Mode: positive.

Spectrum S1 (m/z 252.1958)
69.0704   86 = C5H9+
105.0337   557 = C7H5O+
138.1280   149 = C9H16N+
150.1278   136 = C10H16N+
179.0013   62
197.0126   162
206.1903   444 = C14H24N+ (CH2O2 lost)
209.0648   161
238.9338   57
252.1959   999 = C15H26NO2+ (precursor)
Ion formula C15H26NO2+; adduct and structure open. Likely class: Carboxylic acids and derivatives. Elutes at 329 s.

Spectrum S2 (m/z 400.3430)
60.0813   89 = C3H10N+
85.0286   999 = C4H5O2+
91.8887   157
91.8941   135
218.9420   74
250.1866   80
341.2706   92
400.3418   390 = C23H46NO4+ (precursor)
Fragments are those of a acylcarnitine. Mass fits CAR 16:0, C23H45NO4, as [M+H]+. Elutes at 340 s.

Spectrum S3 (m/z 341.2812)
57.0707   25 = C4H9+
62.0606   180
69.0705   29 = C5H9+
77.8934   25
81.0702   36 = C6H9+
83.0858   40 = C6H11+
87.0555   999 = C3H7N2O+
95.0855   35 = C7H11+
105.0659   340 = C3H9N2O2+
121.1014   39 = C9H13+
125.0697   27
182.1483   27
215.2362   30
301.2122   34
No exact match. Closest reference: 3-hydroxyhexadecanoyl GABA, CCCCCCCCCCCCCC(O)CC(=O)NCCCC(=O)O ([M+H-H2O]+ 340.2846), shifted by +0.9952 (+N -CH). Ion formula C19H37N2O3+. The link is tentative. Elutes at 360 s.

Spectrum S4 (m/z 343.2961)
62.0605   309 = C2H8NO+
87.0555   999 = C3H7N2O+
91.8909   37
103.8542   26
105.0337   111 = C7H5O+
105.0660   426 = C3H9N2O2+
117.9454   23
121.9837   24
163.0757   171 = C10H11O2+
199.9268   27
220.7719   34
250.0662   25
Ion formula C19H39N2O3+; adduct and structure open. Elutes at 383 s.

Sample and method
Source: Homo sapiens
Acquired on: Q Exactive
Study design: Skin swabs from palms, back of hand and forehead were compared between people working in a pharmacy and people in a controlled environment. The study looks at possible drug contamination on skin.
Material: skin swab
Project: Pharm vs Control Skin study
